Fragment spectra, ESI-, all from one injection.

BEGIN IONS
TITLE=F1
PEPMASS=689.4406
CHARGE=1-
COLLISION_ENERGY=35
225.1856 999 C14H25O2-
253.2169 919 C16H29O2-
689.4365 418 C36H66O10P- (precursor)
152.9952 132 C3H6O5P-
275.1646 83 C17H23O3-
255.2328 69 C16H31O2-
78.9585 62 O3P-
231.1750 46 C16H23O-
251.2011 26
308.2723 26
END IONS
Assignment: Lipid: PG 14:1_16:1 (C36H67O10P, [M-H]-). RT = 61 s

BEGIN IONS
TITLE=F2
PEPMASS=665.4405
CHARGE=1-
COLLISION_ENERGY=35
227.2013 999 C14H27O2-
199.1699 518 C12H23O2-
665.4395 422 C34H66O10P- (precursor)
255.2327 257 C16H31O2-
152.9954 123 C3H6O5P-
78.9585 43 O3P-
228.2046 36
134.8942 29
437.2294 22
136.8912 22
END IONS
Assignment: Fragments are those of a phosphatidylglycerol (or its isomer BMP). Mass fits PG 14:0_14:0, C34H67O10P, as [M-H]-. RT = 61 s

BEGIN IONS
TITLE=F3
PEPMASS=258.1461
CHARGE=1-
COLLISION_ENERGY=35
258.1456 999 C11H20N3O4- (precursor)
130.0869 843 C6H12NO2-
196.1452 370 C10H18N3O- (CH2O3 lost)
88.0403 310 C3H6NO2-
108.9013 250
143.1184 223 C7H15N2O-
110.8986 221
129.1028 211 C6H13N2O-
111.0558 206 C5H7N2O-
127.0507 163 C5H7N2O2-
END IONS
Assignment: Likely formula C11H21N3O4 ([M-H]-, ion C11H20N3O4-). Likely class: Carboxylic acids and derivatives. RT = 177 s

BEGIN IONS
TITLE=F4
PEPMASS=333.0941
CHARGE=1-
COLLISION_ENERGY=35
89.0241 999 C3H5O3-
243.0619 114 C9H11N2O6- (C3H6O3 lost)
110.0243 55 C5H4NO2-
200.0560 36
108.9016 26
END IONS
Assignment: Tentative composition C12H17N2O9-. RT = 149 s

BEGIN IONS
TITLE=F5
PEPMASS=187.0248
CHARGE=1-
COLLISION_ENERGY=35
145.0139 999 C5H5O5- (C2H2O lost)
71.0133 537 C3H3O2-
87.0082 306 C3H3O3-
59.0134 296 C2H3O2-
115.0030 245 C4H3O4- (C3H4O2 lost)
99.9253 201
93.0029 108
127.1071 106
END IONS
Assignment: The ion is C7H7O6-. RT = 87 s

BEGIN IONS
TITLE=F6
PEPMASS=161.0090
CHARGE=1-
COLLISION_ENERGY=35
99.0084 999 C4H3O3- (CH2O3 lost)
71.0135 856 C3H3O2- (C2H2O4 lost)
76.1083 40
108.0136 38
141.9399 38
72.9334 38
END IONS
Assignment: The ion is C5H5O6-. RT = 102 s

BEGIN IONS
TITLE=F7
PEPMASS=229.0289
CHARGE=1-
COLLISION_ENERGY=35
74.0245 999 C2H4NO2-
57.9754 655 CNS-
109.0404 544 C5H5N2O-
100.0037 357 C3H2NO3-
186.0101 304 C6H6N2O3S-•
97.0403 276 C4H5N2O-
142.0200 231 C5H6N2OS-•
128.0170 230 C5H6NOS-
143.0277 205 C5H7N2OS- (C3H2O3 lost)
59.0134 172 C2H3O2-
END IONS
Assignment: Likely formula C8H10N2O4S ([M-H]-, ion C8H9N2O4S-). Likely class: Carboxylic acids and derivatives. RT = 81 s

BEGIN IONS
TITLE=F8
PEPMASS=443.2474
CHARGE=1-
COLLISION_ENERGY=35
359.1531 999 C17H27O6S- (C6H12 lost)
427.2155 477 C22H35O6S- (CH4 lost)
360.1548 112
428.2173 66
443.2471 65 C23H39O6S- (precursor)
59.0135 63 C2H3O2-
159.0843 23
END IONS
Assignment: Formula only (level 4): C23H40O6S, [M-H]-. RT = 63 s

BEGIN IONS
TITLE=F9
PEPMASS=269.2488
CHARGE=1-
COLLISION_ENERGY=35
269.2483 999 C17H33O2- (precursor)
59.0135 700 C2H3O2-
72.9928 23
END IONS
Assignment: The ion is C17H33O2-. RT = 63 s

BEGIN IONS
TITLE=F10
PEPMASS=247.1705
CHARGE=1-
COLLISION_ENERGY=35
247.1699 999 C16H23O2- (precursor)
175.0761 345 C11H11O2- (C5H12 lost)
176.0833 200 C11H12O2-•
137.9729 131
154.0644 127
126.8944 118
END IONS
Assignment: The ion is C16H23O2-. RT = 28 s.
Structure candidates for C16H24O2 [M-H]-, most likely first: 2,5-bis(2-methylbutan-2-yl)cyclohexa-2,5-diene-1,4-dione, CCC(C)(C)C1=CC(=O)C(C(C)(C)CC)=CC1=O (9%); Cc1cc(C(C)(C)CC(C)(C)C)cc(C=O)c1O (5%); other (86%)

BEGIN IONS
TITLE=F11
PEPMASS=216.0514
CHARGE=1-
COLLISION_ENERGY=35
86.0244 999 C3H4NO2-
172.0610 356 C7H10NO4- (CO2 lost)
82.0295 320 C4H4NO-
186.0600 298
141.0666 275
185.0563 223
142.0697 191
153.0665 174
154.0697 165
84.0449 126 C4H6NO-
END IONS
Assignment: Likely formula C8H11NO6 ([M-H]-, ion C8H10NO6-). Likely class: Carboxylic acids and derivatives. RT = 183 s.
Structure candidates for C8H11NO6 [M-H]-, most likely first: 2-(2-oxopropanoylamino)pentanedioic acid, CC(=O)C(=O)NC(CCC(=O)O)C(=O)O (14%); O=C(O)CCCNC(=O)C(=O)CC(=O)O (in silico) (4%); other (82%)

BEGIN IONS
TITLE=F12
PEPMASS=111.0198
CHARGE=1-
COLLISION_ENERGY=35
111.0197 999 C4H3N2O2- (precursor)
68.0138 29 C3H2NO- (HNCO lost)
67.0296 17 C3H3N2- (CO2 lost)
65.0140 10 C3HN2- (CH2O2 lost)
89.9603 6
102.9171 6
108.0346 5
57.9333 5
91.9951 5
59.0047 5
END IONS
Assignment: The ion is C4H3N2O2-. RT = 106 s

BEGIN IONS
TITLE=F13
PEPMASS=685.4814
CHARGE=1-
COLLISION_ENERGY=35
253.2169 999 C16H29O2-
281.2482 362 C18H33O2-
685.4811 105 C38H70O8P- (precursor)
110.9849 42 CH4O4P-
254.2203 34
449.2664 33
167.0111 29
78.9586 21
END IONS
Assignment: Likely formula C38H71O8P ([M-H]-, ion C38H70O8P-). Likely class: Glycerophospholipids. RT = 56 s.
Structure candidates for C38H71O8P [M-H]-, most likely first: CCCCCCC=CCCCCCCCC(=O)OCC(COP(=O)(O)OC)OC(=O)CCCCCCCC=CCCCCCCCC (19%); CCCCCCC=CCCCCCCCC(=O)OC(COC(=O)CCCCCCCC=CCCCCCCCC)COP(=O)(O)OC (in silico) (6%); other (75%)

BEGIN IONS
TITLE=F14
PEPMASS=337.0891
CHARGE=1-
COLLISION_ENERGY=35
61.9880 999
274.0931 124
89.0241 67 C3H5O3-
END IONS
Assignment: Tentative composition C11H17N2O10-. RT = 166 s

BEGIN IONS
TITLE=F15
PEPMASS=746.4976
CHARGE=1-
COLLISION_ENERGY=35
255.2327 999 C16H31O2-
253.2170 501 C16H29O2-
645.4491 371 C35H66O8P-
152.9954 356 C3H6O5P-
391.2255 216
78.9587 194 O3P-
746.5018 180 C39H73NO10P- (precursor)
281.2484 126 C18H33O2-
254.2201 115
409.2355 85 C19H38O7P-
END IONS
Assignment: The ion is C39H73NO10P-. Likely class: Glycerophospholipids. RT = 77 s

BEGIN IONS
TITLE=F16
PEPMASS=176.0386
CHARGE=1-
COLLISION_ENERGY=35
98.0242 999 C4H4NO2- (C2H6OS lost)
128.0350 535 C5H6NO3- (CH4S lost)
84.0452 405 C4H6NO- (C2H4O2S lost)
65.9632 285
74.0381 279
95.8605 263
102.9541 242
END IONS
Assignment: The ion is C6H10NO3S-. Likely class: Carboxylic acids and derivatives. RT = 88 s

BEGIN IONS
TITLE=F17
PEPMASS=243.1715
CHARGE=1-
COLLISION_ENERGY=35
59.0135 999 C2H3O2-
243.1709 787 C12H23N2O3- (precursor)
130.0870 552 C6H12NO2-
199.1813 332 C11H23N2O- (CO2 lost)
129.1030 68 C6H13N2O-
110.8667 40
98.0834 38
57.9817 38
155.9908 38
END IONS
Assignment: The ion is C12H23N2O3-. RT = 84 s

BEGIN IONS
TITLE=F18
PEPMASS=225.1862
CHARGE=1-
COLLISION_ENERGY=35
59.0135 999 C2H3O2-
225.1855 280 C14H25O2- (precursor)
149.0092 116
165.0404 75
74.9902 20
END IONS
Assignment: The ion is C14H25O2-. RT = 68 s

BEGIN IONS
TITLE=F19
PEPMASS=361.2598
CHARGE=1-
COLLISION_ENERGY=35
59.0135 999 C2H3O2-
301.1656 102
217.0717 34
END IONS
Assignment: The ion is C19H37O6-. RT = 68 s

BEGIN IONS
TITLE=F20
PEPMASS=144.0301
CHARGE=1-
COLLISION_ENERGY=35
100.0037 999 C3H2NO3- (C2H4O lost)
72.0086 392 C2H2NO2- (C3H4O2 lost)
61.9879 155
69.0617 134
110.9207 116
63.0806 107
END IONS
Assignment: The ion is C5H6NO4-. RT = 132 s

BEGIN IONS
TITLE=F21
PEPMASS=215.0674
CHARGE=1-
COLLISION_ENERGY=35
185.0564 999 C7H9N2O4- (CH2O lost)
141.0665 965 C6H9N2O2- (C2H2O3 lost)
82.0295 661 C4H4NO-
153.0665 545 C7H9N2O2- (CH2O3 lost)
85.0404 247 C3H5N2O-
128.0350 203 C5H6NO3- (C3H5NO2 lost)
215.0671 141 C8H11N2O5- (precursor)
84.0451 108 C4H6NO-
113.0353 103 C4H5N2O2-
113.0717 84 C5H9N2O-
END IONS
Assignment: The ion is C8H11N2O5-. Likely class: Carboxylic acids and derivatives. RT = 181 s

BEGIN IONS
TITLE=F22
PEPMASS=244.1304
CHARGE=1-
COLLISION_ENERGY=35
59.0135 999 C2H3O2-
129.1028 211 C6H13N2O-
226.1189 149 C10H16N3O3- (H2O lost)
114.0190 120 C4H4NO3-
94.9244 84
70.0293 79 C3H4NO-
60.0167 74
63.0619 65
198.9731 57
102.9042 51
END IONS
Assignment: The ion is C10H18N3O4-. Likely class: Carboxylic acids and derivatives. RT = 180 s

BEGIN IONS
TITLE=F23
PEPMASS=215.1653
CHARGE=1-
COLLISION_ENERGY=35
59.0135 999 C2H3O2-
151.8758 68
170.9011 62
94.8867 57
END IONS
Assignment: Likely formula C12H24O3 ([M-H]-, ion C12H23O3-). RT = 71 s.
Structure candidates for C12H24O3 [M-H]-, most likely first: 3-hydroxylauric acid, CCCCCCCCCC(O)CC(=O)O (32%); other (68%)

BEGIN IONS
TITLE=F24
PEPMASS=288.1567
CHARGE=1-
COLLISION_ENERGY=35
88.0401 999 C3H6NO2-
244.1299 777 C10H18N3O4- (C2H4O lost)
155.0822 366 C7H11N2O2-
101.0717 238 C4H9N2O-
200.1399 160 C9H18N3O2- (C3H4O3 lost)
125.0717 95 C6H9N2O-
74.0244 82 C2H4NO2-
129.1027 60 C6H13N2O-
143.1183 60 C7H15N2O-
258.1456 51 C11H20N3O4- (CH2O lost)
END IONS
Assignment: Likely formula C12H23N3O5 ([M-H]-, ion C12H22N3O5-). RT = 175 s

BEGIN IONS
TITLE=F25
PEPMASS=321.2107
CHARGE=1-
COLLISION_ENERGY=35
321.2101 999 C16H33O4S- (precursor)
96.9597 850 HO4S-
80.9649 52 HO3S-
END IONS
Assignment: Likely formula C16H34O4S ([M-H]-, ion C16H33O4S-). RT = 54 s

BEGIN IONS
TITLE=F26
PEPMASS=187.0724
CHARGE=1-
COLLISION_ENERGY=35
58.0295 999 C2H4NO-
125.0968 815
127.0508 716 C5H7N2O2- (C2H4O2 lost)
125.0716 559 C6H9N2O- (CH2O3 lost)
145.0616 450 C5H9N2O3- (C2H2O lost)
187.0718 167 C7H11N2O4- (precursor)
97.0654 162 C6H9O- (CH2N2O3 lost)
128.0345 148 C5H6NO3- (C2H5NO lost)
123.0812 101
101.0715 96 C4H9N2O- (C3H2O3 lost)
END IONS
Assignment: The ion is C7H11N2O4-. Likely class: Carboxylic acids and derivatives. RT = 177 s

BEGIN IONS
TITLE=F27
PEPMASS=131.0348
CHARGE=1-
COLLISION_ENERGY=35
87.0449 999 C4H7O2- (CO2 lost)
72.9926 233 C2HO3- (C3H6O lost)
65.9426 196
102.0540 191
68.9980 181 C3HO2- (C2H6O2 lost)
62.9400 172
97.8714 171
97.1091 157
59.0134 154 C2H3O2- (C3H4O2 lost)
65.9447 150
END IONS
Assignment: The ion is C5H7O4-. RT = 170 s

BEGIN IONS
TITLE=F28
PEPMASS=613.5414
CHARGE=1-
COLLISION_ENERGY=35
255.2329 999 C16H31O2-
283.2642 526 C18H35O2-
254.2206 84
253.2172 75 C16H29O2-
256.2361 42
282.2518 28
284.2675 26
281.2485 22
END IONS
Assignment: The ion is C37H73O6-. RT = 64 s

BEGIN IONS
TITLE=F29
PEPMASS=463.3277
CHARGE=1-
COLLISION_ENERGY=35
59.0135 999 C2H3O2-
255.2326 353 C16H31O2-
61.9880 36
END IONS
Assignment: The ion is C24H47O8-. Another ion of the same compound would help confirm this. RT = 70 s

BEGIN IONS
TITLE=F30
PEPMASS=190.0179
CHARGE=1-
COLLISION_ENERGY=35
112.0400 999 C5H6NO2- (CH2O2S lost)
82.0293 190 C4H4NO-
116.0171 105 C4H6NOS- (C2H2O3 lost)
65.9897 82
108.8964 72
60.9738 71
87.0500 63
126.8966 61
END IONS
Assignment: Likely formula C6H9NO4S ([M-H]-, ion C6H8NO4S-). Likely class: Carboxylic acids and derivatives. RT = 132 s.
Structure candidates for C6H9NO4S [M-H]-, most likely first: O=C(O)C(CS)NC(=O)C1CO1 (in silico) (9%); 2-methyl-1,3-thiazolidine-2,4-dicarboxylic acid, CC1(C(=O)O)NC(C(=O)O)CS1 (5%); 2-(2-hydroxyacetyl)-1,3-thiazolidine-4-carboxylic acid, O=C(O)C1CSC(C(=O)CO)N1 (3%); O=C(O)C1CSC(CO)C(=O)N1 (in silico) (3%); other (80%)

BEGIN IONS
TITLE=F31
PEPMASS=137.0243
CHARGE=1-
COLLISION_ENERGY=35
93.0343 999 C6H5O- (CO2 lost)
137.0238 37 C7H5O3- (precursor)
99.9252 26
END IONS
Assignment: Likely formula C7H6O3 ([M-H]-, ion C7H5O3-). RT = 88 s.
Structure candidates for C7H6O3 [M-H]-, most likely first: Salicylic acid, O=C(O)c1ccccc1O (26%); 3-(furan-3-yl)prop-2-enoic acid, O=C(O)C=Cc1ccoc1 (6%); 4-Hydroxybenzoic acid, O=C(O)c1ccc(O)cc1 (6%); other (62%)

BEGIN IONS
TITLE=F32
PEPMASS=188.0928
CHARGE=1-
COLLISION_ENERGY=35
146.0818 999 C6H12NO3- (C2H2O lost)
58.0294 318 C2H4NO-
128.0347 217 C5H6NO3- (C3H8O lost)
116.0712 133 C5H10NO2- (C3H4O2 lost)
128.0542 128
126.0999 126
188.0919 124 C8H14NO4- (precursor)
125.0968 90
119.9963 83
64.9320 77
END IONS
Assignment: Likely formula C8H15NO4 ([M-H]-, ion C8H14NO4-). Likely class: Carboxylic acids and derivatives. RT = 176 s

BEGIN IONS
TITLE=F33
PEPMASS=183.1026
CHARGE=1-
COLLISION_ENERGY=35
139.1124 999 C9H15O- (CO2 lost)
85.0655 120 C5H9O- (C5H6O2 lost)
97.0655 113 C6H9O- (C4H6O2 lost)
83.0500 50 C5H7O-
123.0814 47 C8H11O- (C2H4O2 lost)
69.0342 45 C4H5O-
57.0341 27
183.1020 23 C10H15O3- (precursor)
139.0591 21
END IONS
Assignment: Likely formula C10H16O3 ([M-H]-, ion C10H15O3-). RT = 71 s

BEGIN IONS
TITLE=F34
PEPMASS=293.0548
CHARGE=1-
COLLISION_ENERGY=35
257.0775 999 C10H13N2O6- (HCl lost)
221.1542 668
236.1054 450
125.0353 390 C5H5N2O2-
220.1466 288
124.0397 240 C6H6NO2-
96.9597 179
167.0456 153 C7H7N2O3-
61.9880 108
144.8693 86
END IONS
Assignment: The ion is C10H14ClN2O6-. RT = 134 s

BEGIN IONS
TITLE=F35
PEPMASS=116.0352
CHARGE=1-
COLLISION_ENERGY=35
59.0136 999 C2H3O2- (C2H3NO lost)
98.0241 345 C4H4NO2- (H2O lost)
74.0243 270 C2H4NO2- (C2H2O lost)
72.0450 221 C3H6NO- (CO2 lost)
61.9922 169
55.9353 165
66.9702 156
END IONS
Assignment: The ion is C4H6NO3-. RT = 178 s

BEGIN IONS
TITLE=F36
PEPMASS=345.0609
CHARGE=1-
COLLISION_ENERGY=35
177.0414 999 C7H5N4O2-
135.0308 768 C5H3N4O-
309.0840 533 C12H13N4O6- (HCl lost)
149.0466 496 C6H5N4O-
267.0739 124
231.0521 112 C10H7N4O3-
249.0630 56
310.0874 33
92.0250 33
108.0196 29
END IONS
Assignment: Likely formula C12H14N4O6 ([M+Cl]-, ion C12H14ClN4O6-). RT = 101 s.
Structure candidates for C12H14N4O6 [M+Cl]-, most likely first: CC(=O)OCC1OC(n2cnc3c(=O)[nH]cnc32)C(O)C1O (10%); other (90%)

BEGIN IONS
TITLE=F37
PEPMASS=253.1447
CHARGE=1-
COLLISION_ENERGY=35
209.1542 999 C13H21O2- (CO2 lost)
225.7982 92
72.0125 86
88.0441 83
199.2293 83
161.1921 81
173.8462 77
END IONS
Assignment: Likely formula C14H22O4 ([M-H]-, ion C14H21O4-). RT = 75 s.
Structure candidates for C14H22O4 [M-H]-, most likely first: C=C1C(=O)OC(CCCCCCCC)C1C(=O)O (34%); other (66%)

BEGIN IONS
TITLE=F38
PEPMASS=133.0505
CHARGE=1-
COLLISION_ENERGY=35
59.0134 999 C2H3O2- (C3H6O2 lost)
75.0083 926 C2H3O3- (C3H6O lost)
133.0502 684 C5H9O4- (precursor)
96.9529 350
66.0055 310
125.9020 298
56.9848 288
59.9054 283
END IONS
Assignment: The ion is C5H9O4-. RT = 91 s

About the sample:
Organism: Vibrio cholerae
MS platform: Thermo Fusion Orbitrap
Sample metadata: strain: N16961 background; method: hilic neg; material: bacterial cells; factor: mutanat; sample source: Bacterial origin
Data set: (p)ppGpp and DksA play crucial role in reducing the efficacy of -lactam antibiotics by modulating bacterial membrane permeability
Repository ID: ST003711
